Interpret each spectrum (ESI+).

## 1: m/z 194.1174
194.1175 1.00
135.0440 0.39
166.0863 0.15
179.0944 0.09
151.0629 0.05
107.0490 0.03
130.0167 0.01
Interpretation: Composition C11H16NO2+; not identified further. Elutes at 570 s.
Peak assignments: 194.1175 = precursor; 179.0944 = C10H13NO2+•; 166.0863 = C9H12NO2+ (loss of C2H4); 151.0629 = C8H9NO2+•; 135.0440 = C8H7O2+ (loss of C3H9N); 107.0490 = C7H7O+ (loss of C4H9NO)
Structure candidates, most likely first: Ethyl 4-(dimethylamino)benzoate, CCOC(=O)c1ccc(N(C)C)cc1 as [M+H]+ (0.24); 2-ethoxy-4-[1-hydroxy-2-(methylamino)ethyl]phenol, CCOc1cc(C(O)CNC)ccc1O as [M+H-H2O]+ (0.07); not listed (0.69)

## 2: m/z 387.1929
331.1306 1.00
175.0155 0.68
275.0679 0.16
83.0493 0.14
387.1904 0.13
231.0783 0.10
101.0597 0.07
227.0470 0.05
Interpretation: Unassigned. Elutes at 574 s.

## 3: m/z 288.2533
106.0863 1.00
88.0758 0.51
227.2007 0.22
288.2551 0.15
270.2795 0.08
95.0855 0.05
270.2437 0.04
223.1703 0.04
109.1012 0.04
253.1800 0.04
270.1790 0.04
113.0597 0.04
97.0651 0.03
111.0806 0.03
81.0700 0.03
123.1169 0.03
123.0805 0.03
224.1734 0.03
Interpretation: Level 3: C16H33NO3 | [M+H]+ | Lauryl diethanolamide or isomer | CCCCCCCCCCCC(=O)N(CCO)CCO Chain, branch and double-bond positions are not determined. Elutes at 584 s.
Peak assignments: 288.2551 = precursor; 270.2437 = C16H32NO2+ (loss of H2O); 227.2007 = C14H27O2+ (loss of C2H7NO); 109.1012 = C8H13+; 106.0863 = C4H12NO2+; 95.0855 = C7H11+; 88.0758 = C4H10NO+; 81.0700 = C6H9+

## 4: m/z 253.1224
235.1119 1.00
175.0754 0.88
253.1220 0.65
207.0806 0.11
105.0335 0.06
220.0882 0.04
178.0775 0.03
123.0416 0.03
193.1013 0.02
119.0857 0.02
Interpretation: C17H17O2+; most likely C17H16O2 as [M+H]+. No structure assigned. Elutes at 588 s.
Peak assignments: 253.1220 = precursor; 235.1119 = C17H15O+ (loss of H2O); 207.0806 = C15H11O+ (loss of C2H6O); 175.0754 = C11H11O2+ (loss of C6H6); 105.0335 = C7H5O+

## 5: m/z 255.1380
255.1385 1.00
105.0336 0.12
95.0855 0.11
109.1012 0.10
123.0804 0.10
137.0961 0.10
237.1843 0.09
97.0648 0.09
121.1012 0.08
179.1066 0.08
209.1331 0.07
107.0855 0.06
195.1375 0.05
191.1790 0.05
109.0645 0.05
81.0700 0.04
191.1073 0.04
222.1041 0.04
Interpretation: Composition C17H19O2+; not identified further. Elutes at 597 s.
Peak assignments: 255.1385 = precursor; 222.1041 = C16H14O+•; 209.1331 = C16H17+ (loss of CH2O2); 191.1073 = C12H15O2+ (loss of C5H4); 179.1066 = C11H15O2+ (loss of C6H4); 137.0961 = C9H13O+; 121.1012 = C9H13+; 109.1012 = C8H13+; 109.0645 = C7H9O+; 107.0855 = C8H11+; 105.0336 = C7H5O+; 97.0648 = C6H9O+; 95.0855 = C7H11+; 81.0700 = C6H9+

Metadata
Source given for the study: environmental samples
Instrument: Q Exactive
Study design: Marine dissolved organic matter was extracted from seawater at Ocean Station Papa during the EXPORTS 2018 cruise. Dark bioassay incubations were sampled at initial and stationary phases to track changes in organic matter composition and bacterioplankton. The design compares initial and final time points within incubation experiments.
Setting: dark incubation experiment
Time: initial
Extract: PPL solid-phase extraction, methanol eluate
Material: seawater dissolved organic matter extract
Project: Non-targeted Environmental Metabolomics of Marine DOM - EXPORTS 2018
